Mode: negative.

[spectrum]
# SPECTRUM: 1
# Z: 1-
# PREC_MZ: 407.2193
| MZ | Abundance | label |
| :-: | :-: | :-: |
| 78.9577 | 538 | O3P- |
| 96.9683 | 55 | H2O4P- |
| 150.9792 | 26 |  |
| 152.9948 | 999 | C3H6O5P- |
| 171.0052 | 34 |  |
| 218.1196 | 154 |  |
| 218.1450 | 27 |  |
| 239.2013 | 33 |  |
| 407.2199 | 247 | C19H36O7P- precursor |
Interpretation: Composition C19H36O7P-; not identified further. Class: Glycerophospholipids. Possibly formed in the source. Eluted at 9.5 min. Collision energy 40.

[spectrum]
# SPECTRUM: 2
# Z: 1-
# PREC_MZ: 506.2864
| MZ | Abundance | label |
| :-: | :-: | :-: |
| 58.9616 | 51 |  |
| 59.0129 | 82 | C2H3O2- |
| 61.9873 | 171 |  |
| 78.9577 | 332 | O3P- |
| 83.9854 | 46 |  |
| 140.0107 | 47 | C2H7NO4P- |
| 152.9947 | 389 | C3H6O5P- |
| 217.8373 | 237 |  |
| 217.8642 | 266 |  |
| 253.2167 | 437 | C16H29O2- |
| 254.2191 | 84 |  |
| 255.2327 | 102 | C16H31O2- |
| 267.2327 | 999 | C17H31O2- |
| 268.2369 | 154 |  |
| 279.2331 | 104 | C18H31O2- |
| 281.2477 | 422 | C18H33O2- |
| 421.3486 | 44 |  |
| 506.2910 | 378 | C24H45NO8P- precursor |
Interpretation: Composition C24H45NO8P-; not identified further. Class: Glycerophospholipids. Eluted at 9.5 min. Collision energy 40.

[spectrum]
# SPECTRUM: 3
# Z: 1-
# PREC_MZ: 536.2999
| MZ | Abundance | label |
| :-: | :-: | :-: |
| 61.9871 | 67 |  |
| 78.9579 | 506 | O3P- |
| 96.9684 | 43 | H2O4P- |
| 152.9948 | 999 | C3H6O5P- |
| 245.8120 | 27 |  |
| 267.2326 | 181 | C17H31O2- |
| 268.0597 | 31 |  |
| 281.2475 | 60 | C18H33O2- |
| 297.2926 | 38 |  |
| 421.2372 | 78 |  |
| 504.1244 | 31 |  |
| 536.2988 | 416 | C25H47NO9P- precursor |
Interpretation: Composition C25H47NO9P-; not identified further. Eluted at 9.5 min. Collision energy 40.

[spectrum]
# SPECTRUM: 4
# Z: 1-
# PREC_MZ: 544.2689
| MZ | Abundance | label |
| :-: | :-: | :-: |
| 78.9578 | 600 | O3P- |
| 96.9685 | 64 | H2O4P- |
| 152.9947 | 999 | C3H6O5P- |
| 217.9380 | 25 |  |
| 217.9725 | 49 |  |
| 218.0095 | 90 |  |
| 253.2159 | 44 | C16H29O2- |
| 407.2196 | 419 | C19H36O7P- |
| 544.2685 | 73 | C26H43NO9P- precursor |
Interpretation: [M-H]- of LPS 20:4, C26H44NO9P. Eluted at 9.4 min. Collision energy 40.

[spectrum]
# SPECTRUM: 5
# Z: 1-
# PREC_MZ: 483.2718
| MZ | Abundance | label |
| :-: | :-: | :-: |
| 78.9578 | 71 | O3P- |
| 152.9946 | 142 | C3H6O5P- |
| 218.8424 | 26 |  |
| 218.8633 | 22 |  |
| 227.0327 | 23 |  |
| 255.2327 | 999 | C16H31O2- |
| 256.2360 | 27 |  |
| 483.2719 | 412 | C22H44O9P- precursor |
Interpretation: [M-H]- of LPG 16:0, C22H45O9P (rule-based lipid annotation). Eluted at 9.5 min. Collision energy 40.

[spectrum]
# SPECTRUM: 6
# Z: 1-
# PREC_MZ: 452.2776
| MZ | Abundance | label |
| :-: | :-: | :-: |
| 78.9578 | 152 | O3P- |
| 112.9843 | 57 |  |
| 140.0105 | 40 | C2H7NO4P- |
| 152.9945 | 29 |  |
| 196.0373 | 77 | C5H11NO5P- |
| 227.2013 | 22 |  |
| 248.9597 | 23 |  |
| 255.2327 | 999 | C16H31O2- |
| 256.2360 | 34 |  |
| 452.2784 | 422 | C21H43NO7P- precursor |
Interpretation: [M-H]- of LPE 16:0, C21H44NO7P (rule-based lipid annotation). Eluted at 9.5 min. Collision energy 40.

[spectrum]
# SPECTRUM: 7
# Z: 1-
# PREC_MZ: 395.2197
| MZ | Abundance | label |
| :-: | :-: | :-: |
| 78.9578 | 54 | O3P- |
| 110.9839 | 42 | CH4O4P- |
| 167.0103 | 52 | C4H8O5P- |
| 185.0211 | 25 |  |
| 227.2013 | 999 | C14H27O2- |
| 228.2051 | 28 |  |
| 395.2198 | 206 | C18H36O7P- precursor |
Interpretation: Ion C18H36O7P-, likely [M-H]- of C18H37O7P; structure open. Class: Glycerophospholipids. Eluted at 9.4 min. Collision energy 40.
Chance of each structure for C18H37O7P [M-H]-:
  14% CCCCCCCCCCCCCC(=O)OCC(O)COP(=O)(O)OC (in silico)
  5% (2-methoxy-3-phosphonooxypropyl) tetradecanoate, CCCCCCCCCCCCCC(=O)OCC(COP(=O)(O)O)OC
  4% CCCCCCCCCCCCCC(=O)OC(CO)COP(=O)(O)OC (in silico)
  77% not listed

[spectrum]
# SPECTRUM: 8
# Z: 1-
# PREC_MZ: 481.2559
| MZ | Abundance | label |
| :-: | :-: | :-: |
| 78.9577 | 133 | O3P- |
| 152.9949 | 205 | C3H6O5P- |
| 245.0422 | 25 |  |
| 253.2170 | 999 | C16H29O2- |
| 253.2485 | 24 |  |
| 254.2198 | 40 |  |
| 256.2350 | 22 |  |
| 282.2500 | 35 |  |
| 284.2554 | 39 |  |
| 421.2348 | 26 |  |
| 481.2555 | 505 | C22H42O9P- precursor |
Interpretation: [M-H]- of LPG 16:1, C22H43O9P (rule-based lipid annotation). Eluted at 9.4 min. Collision energy 40.

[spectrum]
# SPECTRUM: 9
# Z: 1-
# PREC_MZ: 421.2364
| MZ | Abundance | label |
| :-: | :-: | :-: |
| 78.9578 | 102 | O3P- |
| 110.9838 | 66 | CH4O4P- |
| 152.9950 | 39 |  |
| 167.0106 | 96 | C4H8O5P- |
| 185.0216 | 21 |  |
| 253.2171 | 999 | C16H29O2- |
| 254.2201 | 33 |  |
| 421.2356 | 304 | C20H38O7P- precursor |
Interpretation: Ion C20H38O7P-, likely [M-H]- of C20H39O7P; structure open. Class: Glycerophospholipids. Eluted at 9.5 min. Collision energy 40.
Chance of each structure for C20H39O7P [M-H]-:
  17% CCCCCCC=CCCCCCCCC(=O)OCC(O)COP(=O)(O)OC (in silico)
  4% CCCCCCC=CCCCCCCCC(=O)OC(CO)COP(=O)(O)OC (in silico)
  79% not listed

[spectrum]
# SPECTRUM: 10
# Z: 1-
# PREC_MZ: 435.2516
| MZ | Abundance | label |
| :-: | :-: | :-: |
| 78.9578 | 29 |  |
| 110.9840 | 22 |  |
| 185.0211 | 32 |  |
| 267.2331 | 999 | C17H31O2- |
| 268.2360 | 38 |  |
| 435.2514 | 154 | C21H40O7P- precursor |
Interpretation: [M-H]- of LPA 18:1, C21H41O7P. Eluted at 9.6 min. Collision energy 40.

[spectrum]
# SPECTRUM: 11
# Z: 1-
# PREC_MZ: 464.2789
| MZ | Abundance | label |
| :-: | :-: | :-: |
| 78.9578 | 118 | O3P- |
| 140.0103 | 43 | C2H7NO4P- |
| 196.0373 | 74 | C5H11NO5P- |
| 267.2328 | 999 | C17H31O2- |
| 268.2351 | 23 |  |
| 464.2776 | 405 | C22H43NO7P- precursor |
Interpretation: Fragments are those of a lysophosphatidylethanolamine. Mass fits LPE 17:1, C22H44NO7P, as [M-H]-. Eluted at 9.5 min. Collision energy 40.

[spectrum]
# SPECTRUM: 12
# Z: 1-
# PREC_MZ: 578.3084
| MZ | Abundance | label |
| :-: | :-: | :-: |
| 78.9578 | 484 | O3P- |
| 83.9274 | 26 |  |
| 96.9684 | 55 | H2O4P- |
| 112.9836 | 37 |  |
| 150.0040 | 26 |  |
| 152.9947 | 999 | C3H6O5P- |
| 179.8920 | 30 |  |
| 196.8947 | 40 |  |
| 212.0134 | 25 |  |
| 218.7561 | 137 |  |
| 253.2139 | 36 |  |
| 267.2330 | 558 | C17H31O2- |
| 281.2497 | 27 |  |
| 310.1068 | 32 |  |
| 353.9477 | 31 |  |
| 366.4142 | 27 |  |
| 424.2500 | 36 |  |
| 464.2771 | 204 | C22H43NO7P- |
| 464.3421 | 31 |  |
| 515.1426 | 29 |  |
Interpretation: [M-H]- of PS 21:1, C27H50NO10P. Eluted at 9.5 min. Collision energy 40.

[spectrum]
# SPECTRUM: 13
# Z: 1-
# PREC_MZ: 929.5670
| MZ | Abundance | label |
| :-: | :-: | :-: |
| 78.9577 | 205 | O3P- |
| 110.9842 | 59 | CH4O4P- |
| 112.9846 | 107 |  |
| 140.0108 | 52 | C2H7NO4P- |
| 162.1445 | 46 |  |
| 167.0116 | 57 | C4H8O5P- |
| 224.8472 | 68 |  |
| 253.2164 | 484 | C16H29O2- |
| 254.2212 | 56 |  |
| 267.2326 | 999 | C17H31O2- |
| 287.9718 | 59 |  |
| 314.1167 | 51 |  |
| 421.2343 | 365 |  |
| 422.2418 | 66 |  |
| 464.2777 | 879 |  |
| 733.5230 | 58 |  |
| 768.9924 | 51 |  |
Interpretation: Composition C44H87N2O14P2-; not identified further. Class: Glycerophospholipids. Eluted at 9.4 min. Collision energy 40.

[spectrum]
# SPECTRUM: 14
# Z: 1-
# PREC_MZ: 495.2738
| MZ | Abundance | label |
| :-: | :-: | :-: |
| 78.9578 | 54 | O3P- |
| 152.9948 | 119 | C3H6O5P- |
| 227.0321 | 27 |  |
| 267.2330 | 999 | C17H31O2- |
| 268.2360 | 23 |  |
| 495.2729 | 417 | C23H44O9P- precursor |
Interpretation: Lipid: LPG 17:1 (C23H45O9P, [M-H]-). Eluted at 9.5 min. Collision energy 40.

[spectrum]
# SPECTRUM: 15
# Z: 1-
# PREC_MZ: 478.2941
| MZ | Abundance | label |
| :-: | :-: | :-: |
| 78.9578 | 110 | O3P- |
| 140.0107 | 37 |  |
| 196.0372 | 61 | C5H11NO5P- |
| 214.0480 | 24 |  |
| 281.2485 | 999 | C18H33O2- |
| 282.2513 | 34 |  |
| 478.2938 | 388 | C23H45NO7P- precursor |
Interpretation: [M-H]- of LPE 18:1, C23H46NO7P (rule-based lipid annotation). Eluted at 9.5 min. Collision energy 40.

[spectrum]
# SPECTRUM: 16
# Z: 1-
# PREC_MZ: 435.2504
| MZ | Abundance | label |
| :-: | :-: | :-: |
| 78.9577 | 72 | O3P- |
| 110.9839 | 38 |  |
| 152.9945 | 24 |  |
| 167.0108 | 45 | C4H8O5P- |
| 185.0212 | 32 |  |
| 253.2172 | 59 | C16H29O2- |
| 267.1984 | 21 |  |
| 267.2327 | 999 | C17H31O2- |
| 268.2365 | 38 |  |
Interpretation: [M-H]- of LPA 18:1, C21H41O7P. Eluted at 9.5 min. Collision energy 40.

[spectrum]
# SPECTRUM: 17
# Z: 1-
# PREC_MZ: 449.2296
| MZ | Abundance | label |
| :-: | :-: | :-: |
| 78.9579 | 100 | O3P- |
| 110.9841 | 46 | CH4O4P- |
| 152.9953 | 28 |  |
| 167.0109 | 25 |  |
| 196.0373 | 32 |  |
| 218.1264 | 93 |  |
| 218.1530 | 65 |  |
| 253.1861 | 27 |  |
| 253.2170 | 999 | C16H29O2- |
| 281.2492 | 42 |  |
| 449.2326 | 40 | C21H38O8P- precursor |
Interpretation: Composition C21H38O8P-; not identified further. Class: Glycerophospholipids. Eluted at 9.5 min. Collision energy 40.

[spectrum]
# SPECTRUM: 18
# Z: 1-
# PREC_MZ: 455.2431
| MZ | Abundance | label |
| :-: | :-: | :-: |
| 78.9578 | 128 | O3P- |
| 121.8878 | 35 |  |
| 152.9948 | 172 | C3H6O5P- |
| 218.8906 | 39 |  |
| 227.2011 | 999 | C14H27O2- |
| 227.2251 | 72 |  |
| 255.2327 | 54 | C16H31O2- |
| 256.2364 | 133 |  |
| 257.2395 | 58 |  |
| 258.2412 | 106 |  |
| 455.2368 | 456 | C20H40O9P- precursor |
Interpretation: Composition C20H40O9P-; not identified further. Eluted at 9.4 min. Collision energy 40.

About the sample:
Source: Edwardsiella tarda
Mass spectrometer: Agilent 6470A
Material: Bacterial cells
Time: 5 h
Medium: M9 minimal medium
Strain: ATCC 15947
Treatment: control (no arginine)
Sample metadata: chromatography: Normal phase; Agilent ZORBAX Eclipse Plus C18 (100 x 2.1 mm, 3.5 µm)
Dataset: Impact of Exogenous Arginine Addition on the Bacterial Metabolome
